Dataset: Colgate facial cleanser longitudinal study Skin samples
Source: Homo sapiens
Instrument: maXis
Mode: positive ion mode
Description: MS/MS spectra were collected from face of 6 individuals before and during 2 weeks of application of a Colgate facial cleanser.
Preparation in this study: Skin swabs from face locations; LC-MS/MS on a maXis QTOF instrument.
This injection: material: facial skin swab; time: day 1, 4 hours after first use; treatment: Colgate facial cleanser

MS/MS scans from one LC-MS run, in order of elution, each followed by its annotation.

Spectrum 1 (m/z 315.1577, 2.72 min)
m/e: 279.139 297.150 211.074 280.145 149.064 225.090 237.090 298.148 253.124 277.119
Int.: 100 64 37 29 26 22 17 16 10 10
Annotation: Likely formula C19H22O4 ([M+H]+, ion C19H23O4+).
Peaks: 211.074 C14H11O2+; 225.090 C15H13O2+ (C4H10O2 lost); 237.090 C16H13O2+ (C3H10O2 lost); 253.124 C17H17O2+ (C2H6O2 lost); 279.139 C19H19O2+ (2 H2O lost); 297.150 C19H21O3+ (H2O lost)
Candidates for C19H22O4 [M+H]+, with the chance of each: Oc1ccc2cc1Oc1ccc(cc1)CCC(O)CC(O)CC2 (0.16); Oc1ccc2cc1Oc1ccc(cc1)CCCCC(O)C(O)C2 (in silico) (0.04); Oc1ccc2cc1Oc1ccc(cc1)C(O)CCCC(O)CC2 (0.04); Oc1ccc2cc1Oc1ccc(cc1)C(O)CC(O)CCCC2 (0.03); none of these (0.73)

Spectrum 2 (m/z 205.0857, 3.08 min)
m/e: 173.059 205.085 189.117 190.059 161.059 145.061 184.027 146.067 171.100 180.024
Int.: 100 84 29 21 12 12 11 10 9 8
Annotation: Composition C12H13O3+; not identified further.
Peaks: 161.059 C10H9O2+ (C2H4O lost); 173.059 C11H9O2+ (CH4O lost); 205.085 C12H13O3+ precursor

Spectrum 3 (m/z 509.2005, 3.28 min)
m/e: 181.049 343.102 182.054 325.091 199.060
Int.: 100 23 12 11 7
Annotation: Likely formula C25H32O11 ([M+H]+, ion C25H33O11+). Likely class: Tannins.
Peaks: 181.049 C9H9O4+; 199.060 C9H11O5+; 325.091 C15H17O8+; 343.102 C15H19O9+

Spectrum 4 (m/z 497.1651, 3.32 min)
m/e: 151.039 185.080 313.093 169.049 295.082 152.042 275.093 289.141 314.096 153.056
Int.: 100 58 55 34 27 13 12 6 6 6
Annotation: Likely formula C23H28O12 ([M+H]+, ion C23H29O12+). Likely class: Tannins.
Peaks: 151.039 C8H7O3+; 153.056 C8H9O3+; 169.049 C8H9O4+; 185.080 C9H13O4+; 275.093 C15H15O5+; 289.141 C17H21O4+; 295.082 C14H15O7+; 313.093 C14H17O8+
Candidates for C23H28O12 [M+H]+, with the chance of each: COc1cc(C(=O)OCC2OC(Oc3cc(OC)c(OC)c(OC)c3)C(O)C(O)C2O)ccc1O (0.44); none of these (0.56)

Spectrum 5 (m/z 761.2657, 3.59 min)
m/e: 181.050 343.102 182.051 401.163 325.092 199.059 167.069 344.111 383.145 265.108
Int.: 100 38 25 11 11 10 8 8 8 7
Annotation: Likely formula C37H44O17 ([M+H]+, ion C37H45O17+). Likely class: Lignan glycosides.
Peaks: 167.069 C9H11O3+; 181.050 C9H9O4+; 199.059 C9H11O5+; 265.108 C14H17O5+; 325.092 C15H17O8+; 343.102 C15H19O9+; 383.145 C29H19O+; 401.163 C15H29O12+
Candidates for C37H44O17 [M+H]+, with the chance of each: COc1cc(C(=O)OCC2OC(Oc3c(OC)cc(C4OCC5C(c6cc(OC)c(O)c(OC)c6)OCC45)cc3OC)C(O)C(O)C2O)cc(OC)c1O (in silico) (0.21); none of these (0.79)
